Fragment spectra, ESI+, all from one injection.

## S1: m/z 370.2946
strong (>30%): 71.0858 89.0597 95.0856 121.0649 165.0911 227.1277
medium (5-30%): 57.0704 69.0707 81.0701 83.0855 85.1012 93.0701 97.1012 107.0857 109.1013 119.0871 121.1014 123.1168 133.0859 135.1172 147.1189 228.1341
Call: C21H40NO4+; most likely C21H36O4 as [M+NH4]+. No structure assigned. (p = 0.94). Elutes at 329 s.
Peaks:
- m/z 227.1277 C12H19O4+
- m/z 165.0911 C10H13O2+
- m/z 135.1172 C10H15+
- m/z 123.1168 C9H15+
- m/z 121.1014 C9H13+
- m/z 121.0649 C8H9O+
- m/z 109.1013 C8H13+
- m/z 107.0857 C8H11+
- m/z 97.1012 C7H13+
- m/z 95.0856 C7H11+
- m/z 93.0701 C7H9+
- m/z 85.1012 C6H13+
- m/z 83.0855 C6H11+
- m/z 81.0701 C6H9+
- m/z 71.0858 C5H11+
- m/z 69.0707 C5H9+
- m/z 57.0704 C4H9+

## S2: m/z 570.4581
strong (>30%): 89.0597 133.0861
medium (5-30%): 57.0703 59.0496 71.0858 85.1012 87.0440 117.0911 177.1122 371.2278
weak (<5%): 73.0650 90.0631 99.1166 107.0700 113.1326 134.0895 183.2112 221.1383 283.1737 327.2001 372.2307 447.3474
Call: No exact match. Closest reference: Polidocanol, CCCCCCCCCCCCOCCOCCOCCOCCOCCOCCOCCOCCOCCO ([M+NH4]+ 600.4681), shifted by -30.0106 (-CH2O). That gives C29H60O9 ([M+NH4]+). Treat the relationship as a lead only. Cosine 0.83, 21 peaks. Elutes at 336 s.
Peaks:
- m/z 327.2001 C14H31O8+
- m/z 283.1737 C12H27O7+
- m/z 221.1383 C10H21O5+
- m/z 183.2112 C13H27+
- m/z 177.1122 C8H17O4+
- m/z 133.0861 C6H13O3+
- m/z 117.0911 C6H13O2+
- m/z 113.1326 C8H17+
- m/z 107.0700 C4H11O3+
- m/z 99.1166 C7H15+
- m/z 89.0597 C4H9O2+
- m/z 87.0440 C4H7O2+
- m/z 85.1012 C6H13+
- m/z 73.0650 C4H9O+
- m/z 71.0858 C5H11+
- m/z 59.0496 C3H7O+
- m/z 57.0703 C4H9+

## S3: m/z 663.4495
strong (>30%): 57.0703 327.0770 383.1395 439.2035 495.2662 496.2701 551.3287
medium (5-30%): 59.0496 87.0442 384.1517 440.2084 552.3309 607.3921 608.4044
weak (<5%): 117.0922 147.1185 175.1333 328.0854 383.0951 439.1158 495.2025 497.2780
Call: C42H63O4P, [M+H]+: Tris(2,4-di-tert-butylphenyl)phosphate or an isomer (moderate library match). CC(C)(C)c1ccc(OP(=O)(Oc2ccc(C(C)(C)C)cc2C(C)(C)C)Oc2ccc(C(C)(C)C)cc2C(C)(C)C)c(C(C)(C)C)c1. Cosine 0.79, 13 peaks. Elutes at 462 s.
Peaks:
- m/z 607.3921 C38H56O4P+ loss of C4H8
- m/z 551.3287 C34H48O4P+
- m/z 497.2780 C30H42O4P+
- m/z 495.2662 C30H40O4P+
- m/z 439.2035 C26H32O4P+
- m/z 383.1395 C22H24O4P+
- m/z 327.0770 C18H16O4P+

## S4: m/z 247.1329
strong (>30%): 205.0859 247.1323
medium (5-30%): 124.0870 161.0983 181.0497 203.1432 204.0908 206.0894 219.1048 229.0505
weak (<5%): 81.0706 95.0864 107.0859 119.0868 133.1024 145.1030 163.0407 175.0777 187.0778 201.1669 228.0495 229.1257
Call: Ion formula C15H19O3+; adduct and structure open. (p = 1.00). Elutes at 206 s.
Peaks:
- m/z 247.1323 C15H19O3+ (precursor)
- m/z 205.0859 C12H13O3+ loss of C3H6
- m/z 203.1432 C14H19O+ loss of CO2
- m/z 119.0868 C9H11+
- m/z 95.0864 C7H11+
- m/z 81.0706 C6H9+

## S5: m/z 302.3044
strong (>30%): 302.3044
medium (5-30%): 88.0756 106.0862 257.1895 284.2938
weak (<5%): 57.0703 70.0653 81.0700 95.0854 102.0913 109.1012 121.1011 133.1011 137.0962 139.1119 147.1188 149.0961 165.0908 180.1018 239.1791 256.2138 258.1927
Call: Ion formula C18H40NO2+; adduct and structure open. (p = 1.00). Elutes at 293 s.
Peaks:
- m/z 302.3044 C18H40NO2+ (precursor)
- m/z 284.2938 C18H38NO+ loss of H2O
- m/z 139.1119 C9H15O+
- m/z 121.1011 C9H13+
- m/z 109.1012 C8H13+
- m/z 95.0854 C7H11+
- m/z 81.0700 C6H9+
- m/z 57.0703 C4H9+

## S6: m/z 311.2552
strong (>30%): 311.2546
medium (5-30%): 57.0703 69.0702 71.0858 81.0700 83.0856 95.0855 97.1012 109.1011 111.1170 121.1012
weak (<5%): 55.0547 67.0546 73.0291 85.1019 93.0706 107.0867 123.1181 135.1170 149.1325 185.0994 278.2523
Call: Lipid MG 16:1 (C19H36O4, [M+H-H2O]+), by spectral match. The chain is known only by its carbons and double bonds. Elutes at 336 s.
Peaks:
- m/z 311.2546 C19H35O3+ (precursor)
- m/z 149.1325 C11H17+
- m/z 135.1170 C10H15+
- m/z 123.1181 C9H15+
- m/z 121.1012 C9H13+
- m/z 111.1170 C8H15+
- m/z 109.1011 C8H13+
- m/z 107.0867 C8H11+
- m/z 97.1012 C7H13+
- m/z 95.0855 C7H11+
- m/z 93.0706 C7H9+
- m/z 85.1019 C6H13+
- m/z 83.0856 C6H11+
- m/z 81.0700 C6H9+
- m/z 71.0858 C5H11+
- m/z 69.0702 C5H9+
- m/z 67.0546 C5H7+
- m/z 57.0703 C4H9+
- m/z 55.0547 C4H7+

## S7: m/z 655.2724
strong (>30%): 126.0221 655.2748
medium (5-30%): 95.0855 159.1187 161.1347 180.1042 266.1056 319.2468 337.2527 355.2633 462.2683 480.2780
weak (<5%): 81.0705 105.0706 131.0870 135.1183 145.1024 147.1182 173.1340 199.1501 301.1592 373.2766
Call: Not annotated. Elutes at 259 s.

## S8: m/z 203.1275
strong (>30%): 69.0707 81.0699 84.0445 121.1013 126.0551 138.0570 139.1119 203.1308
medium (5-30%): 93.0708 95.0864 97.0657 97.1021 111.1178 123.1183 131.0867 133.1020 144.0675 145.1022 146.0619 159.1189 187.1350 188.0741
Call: C10H19O4+; most likely C10H18O4 as [M+H]+. No structure assigned. (p = 0.91). Elutes at 198 s.
Chance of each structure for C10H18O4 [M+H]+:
- Sebacic acid, O=C(O)CCCCCCCCC(=O)O: 0.36
- none of these: 0.64
Peaks:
- m/z 139.1119 C9H15O+ loss of CH2O2 + H2O
- m/z 131.0867 C10H11+ loss of H8O4
- m/z 121.1013 C9H13+ loss of CH6O4
- m/z 111.1178 C8H15+ loss of C2H4O4
- m/z 97.1021 C7H13+
- m/z 97.0657 C6H9O+
- m/z 95.0864 C7H11+
- m/z 93.0708 C7H9+
- m/z 81.0699 C6H9+
- m/z 69.0707 C5H9+

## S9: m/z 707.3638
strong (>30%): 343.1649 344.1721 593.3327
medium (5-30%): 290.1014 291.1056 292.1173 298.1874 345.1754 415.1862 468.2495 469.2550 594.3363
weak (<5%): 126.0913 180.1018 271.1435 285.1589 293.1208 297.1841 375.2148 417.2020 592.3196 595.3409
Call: Not annotated. Elutes at 239 s.

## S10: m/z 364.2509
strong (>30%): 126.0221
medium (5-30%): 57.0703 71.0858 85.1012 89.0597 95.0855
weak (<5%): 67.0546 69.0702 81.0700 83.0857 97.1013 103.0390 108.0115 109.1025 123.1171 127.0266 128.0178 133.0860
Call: Neutral formula C18H37NO4S ([M+H]+); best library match Tau-C16:0, SMILES C(CCCCCCCCCCC)CCCC(=O)NCCS(=O)(=O)O. Branching and double-bond position are not determined by this spectrum. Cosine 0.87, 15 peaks. Elutes at 333 s.
Peaks:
- m/z 126.0221 C2H8NO3S+
- m/z 123.1171 C9H15+
- m/z 109.1025 C8H13+
- m/z 108.0115 C2H6NO2S+
- m/z 97.1013 C7H13+
- m/z 95.0855 C7H11+
- m/z 85.1012 C6H13+
- m/z 83.0857 C6H11+
- m/z 81.0700 C6H9+
- m/z 71.0858 C5H11+
- m/z 69.0702 C5H9+
- m/z 67.0546 C5H7+
- m/z 57.0703 C4H9+

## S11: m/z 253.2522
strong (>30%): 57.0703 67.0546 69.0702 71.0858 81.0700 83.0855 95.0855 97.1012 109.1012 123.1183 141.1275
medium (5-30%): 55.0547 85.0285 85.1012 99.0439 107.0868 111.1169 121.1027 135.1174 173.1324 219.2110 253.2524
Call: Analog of FA 18:1; mass difference -30.0106, -CH2O. Formula C17H32O, [M+H]+. The formula is firmer than the structure. Elutes at 333 s.
Peaks:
- m/z 253.2524 C17H33O+ (precursor)
- m/z 219.2110 C16H27+ loss of CH6O
- m/z 141.1275 C9H17O+
- m/z 135.1174 C10H15+
- m/z 111.1169 C8H15+
- m/z 109.1012 C8H13+
- m/z 107.0868 C8H11+
- m/z 97.1012 C7H13+
- m/z 95.0855 C7H11+
- m/z 85.1012 C6H13+
- m/z 83.0855 C6H11+
- m/z 81.0700 C6H9+
- m/z 71.0858 C5H11+
- m/z 69.0702 C5H9+
- m/z 67.0546 C5H7+
- m/z 57.0703 C4H9+
- m/z 55.0547 C4H7+

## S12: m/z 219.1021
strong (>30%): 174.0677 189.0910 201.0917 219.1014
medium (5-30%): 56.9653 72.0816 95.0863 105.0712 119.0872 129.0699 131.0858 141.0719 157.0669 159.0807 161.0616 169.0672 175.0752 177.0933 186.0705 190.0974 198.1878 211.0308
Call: Ion formula C13H15O3+; adduct and structure open. (p = 1.00). Elutes at 164 s.
Peaks:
- m/z 219.1014 C13H15O3+ (precursor)
- m/z 201.0917 C13H13O2+ loss of H2O
- m/z 190.0974 C12H14O2+•
- m/z 189.0910 C12H13O2+ loss of CH2O
- m/z 175.0752 C11H11O2+ loss of C2H4O
- m/z 174.0677 C11H10O2+•
- m/z 159.0807 C11H11O+ loss of C2H4O2
- m/z 131.0858 C10H11+ loss of C3H4O3
- m/z 129.0699 C10H9+ loss of C3H6O3
- m/z 95.0863 C7H11+

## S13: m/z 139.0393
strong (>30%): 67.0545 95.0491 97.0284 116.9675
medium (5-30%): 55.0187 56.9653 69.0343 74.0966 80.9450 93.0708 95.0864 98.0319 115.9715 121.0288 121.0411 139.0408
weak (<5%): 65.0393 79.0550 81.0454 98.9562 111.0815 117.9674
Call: Ion formula C7H7O3+; adduct and structure open. (p = 0.98). Elutes at 102 s.
Peaks:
- m/z 121.0288 C7H5O2+ loss of H2O
- m/z 97.0284 C5H5O2+ loss of C2H2O
- m/z 95.0491 C6H7O+ loss of CO2
- m/z 69.0343 C4H5O+ loss of C3H2O2
- m/z 67.0545 C5H7+ loss of C2O3
- m/z 65.0393 C5H5+ loss of C2H2O3
- m/z 55.0187 C3H3O+ loss of C4H4O2

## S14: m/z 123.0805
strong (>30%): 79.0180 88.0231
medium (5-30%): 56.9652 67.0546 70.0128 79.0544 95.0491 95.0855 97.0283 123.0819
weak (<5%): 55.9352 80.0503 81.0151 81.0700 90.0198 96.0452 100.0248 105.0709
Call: C8H11O+; most likely C8H10O as [M+H]+. No structure assigned. (p = 0.98). Elutes at 103 s.
Peaks:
- m/z 123.0819 C8H11O+ (precursor)
- m/z 105.0709 C8H9+ loss of H2O
- m/z 95.0855 C7H11+ loss of CO
- m/z 95.0491 C6H7O+ loss of C2H4
- m/z 81.0700 C6H9+ loss of C2H2O
- m/z 79.0544 C6H7+ loss of C2H4O
- m/z 79.0180 C5H3O+ loss of C3H8
- m/z 67.0546 C5H7+ loss of C3H4O

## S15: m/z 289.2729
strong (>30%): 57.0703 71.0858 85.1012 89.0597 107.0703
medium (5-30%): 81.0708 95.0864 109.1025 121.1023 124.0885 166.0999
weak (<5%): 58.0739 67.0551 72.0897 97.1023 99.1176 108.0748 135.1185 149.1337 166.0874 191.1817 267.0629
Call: C17H37O3+; most likely C17H36O3 as [M+H]+. No structure assigned. (p = 0.98). Elutes at 339 s.
Chance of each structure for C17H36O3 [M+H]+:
- 2-(2-tridecoxyethoxy)ethanol, CCCCCCCCCCCCCOCCOCCO: 0.27
- none of these: 0.73
Peaks:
- m/z 149.1337 C11H17+
- m/z 121.1023 C9H13+
- m/z 107.0703 C4H11O3+
- m/z 95.0864 C7H11+
- m/z 85.1012 C6H13+
- m/z 81.0708 C6H9+
- m/z 71.0858 C5H11+
- m/z 57.0703 C4H9+

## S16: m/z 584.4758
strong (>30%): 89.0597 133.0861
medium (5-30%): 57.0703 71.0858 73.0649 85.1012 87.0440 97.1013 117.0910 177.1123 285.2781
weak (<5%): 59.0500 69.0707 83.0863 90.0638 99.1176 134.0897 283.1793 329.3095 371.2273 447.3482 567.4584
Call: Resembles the [M+NH4]+ spectrum of Polidocanol (CCCCCCCCCCCCOCCOCCOCCOCCOCCOCCOCCOCCOCCO, m/z 600.4681); the precursor differs by -O. So [M+NH4]+ of C30H62O9. Probably one oxygen fewer (a deoxy form); the site is not known. The scaffold is a hypothesis. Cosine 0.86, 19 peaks. Elutes at 346 s.
Peaks:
- m/z 285.2781 C18H37O2+
- m/z 177.1123 C8H17O4+
- m/z 133.0861 C6H13O3+
- m/z 117.0910 C6H13O2+
- m/z 99.1176 C7H15+
- m/z 97.1013 C7H13+
- m/z 89.0597 C4H9O2+
- m/z 87.0440 C4H7O2+
- m/z 85.1012 C6H13+
- m/z 83.0863 C6H11+
- m/z 73.0649 C4H9O+
- m/z 71.0858 C5H11+
- m/z 69.0707 C5H9+
- m/z 57.0703 C4H9+

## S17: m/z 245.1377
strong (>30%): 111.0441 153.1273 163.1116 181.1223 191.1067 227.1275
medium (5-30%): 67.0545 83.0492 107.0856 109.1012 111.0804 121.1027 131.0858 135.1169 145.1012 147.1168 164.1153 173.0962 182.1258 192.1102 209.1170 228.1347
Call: C12H21O5+; most likely C12H20O5 as [M+H]+. No structure assigned. (p = 0.98). Elutes at 185 s.
Chance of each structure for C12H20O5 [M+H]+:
- 4-Oxododecanedioic acid, O=C(O)CCCCCCCC(=O)CCC(=O)O: 0.18
- none of these: 0.82
Peaks:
- m/z 227.1275 C12H19O4+ loss of H2O
- m/z 209.1170 C12H17O3+ loss of 2 H2O
- m/z 191.1067 C12H15O2+ loss of 3 H2O
- m/z 181.1223 C11H17O2+ loss of CH2O2 + H2O
- m/z 173.0962 C12H13O+ loss of H8O4
- m/z 163.1116 C11H15O+ loss of CH6O4
- m/z 153.1273 C10H17O+ loss of C2H4O4
- m/z 147.1168 C11H15+ loss of CH6O5
- m/z 145.1012 C11H13+
- m/z 135.1169 C10H15+
- m/z 131.0858 C10H11+
- m/z 111.0804 C7H11O+
- m/z 111.0441 C6H7O2+
- m/z 109.1012 C8H13+
- m/z 107.0856 C8H11+
- m/z 83.0492 C5H7O+
- m/z 67.0545 C5H7+

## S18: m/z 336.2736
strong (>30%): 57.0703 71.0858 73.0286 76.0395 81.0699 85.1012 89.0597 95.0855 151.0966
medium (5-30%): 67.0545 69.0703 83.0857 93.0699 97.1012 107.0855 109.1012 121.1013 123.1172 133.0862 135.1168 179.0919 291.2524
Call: Ion formula C17H38NO5+; adduct and structure open. (p = 0.99). Elutes at 328 s.
Peaks:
- m/z 291.2524 C16H35O4+ loss of CH3NO
- m/z 179.0919 C7H15O5+
- m/z 151.0966 C6H15O4+
- m/z 135.1168 C10H15+
- m/z 123.1172 C9H15+
- m/z 121.1013 C9H13+
- m/z 109.1012 C8H13+
- m/z 107.0855 C8H11+
- m/z 97.1012 C7H13+
- m/z 95.0855 C7H11+
- m/z 93.0699 C7H9+
- m/z 85.1012 C6H13+
- m/z 83.0857 C6H11+
- m/z 81.0699 C6H9+
- m/z 73.0286 C3H5O2+
- m/z 71.0858 C5H11+
- m/z 69.0703 C5H9+
- m/z 67.0545 C5H7+
- m/z 57.0703 C4H9+

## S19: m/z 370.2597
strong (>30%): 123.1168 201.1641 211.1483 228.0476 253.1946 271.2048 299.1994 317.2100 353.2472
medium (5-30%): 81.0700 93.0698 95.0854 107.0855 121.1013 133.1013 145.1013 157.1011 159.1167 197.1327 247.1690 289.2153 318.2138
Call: C20H36NO5+; most likely C20H32O5 as [M+NH4]+. No structure assigned. (p = 0.92). Elutes at 238 s.
Peaks:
- m/z 317.2100 C20H29O3+ loss of 2 H2O + NH3
- m/z 299.1994 C20H27O2+ loss of H9NO3
- m/z 289.2153 C19H29O2+ loss of CH7NO3
- m/z 271.2048 C19H27O+ loss of CH9NO4
- m/z 253.1946 C19H25+
- m/z 201.1641 C15H21+
- m/z 197.1327 C15H17+
- m/z 159.1167 C12H15+
- m/z 157.1011 C12H13+
- m/z 145.1013 C11H13+
- m/z 133.1013 C10H13+
- m/z 123.1168 C9H15+
- m/z 121.1013 C9H13+
- m/z 107.0855 C8H11+
- m/z 95.0854 C7H11+
- m/z 93.0698 C7H9+
- m/z 81.0700 C6H9+

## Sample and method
Species: Mus musculus
Instrument: Q-Exactive
Preparation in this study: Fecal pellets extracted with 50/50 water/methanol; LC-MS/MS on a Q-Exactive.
Cage: 2
Material: feces
Latitude and longitude as deposited: 32.84 N, 117.26 W
Setting: In chamber
Genotype: LDLR knockout
Treatment: intermittent hypoxia (IHH)
Extract: 50/50 water/methanol
Medium: high-fat diet
Time: collection 5
Dose: 8 weeks
Study: Mouse Fecal Metabolites
MassIVE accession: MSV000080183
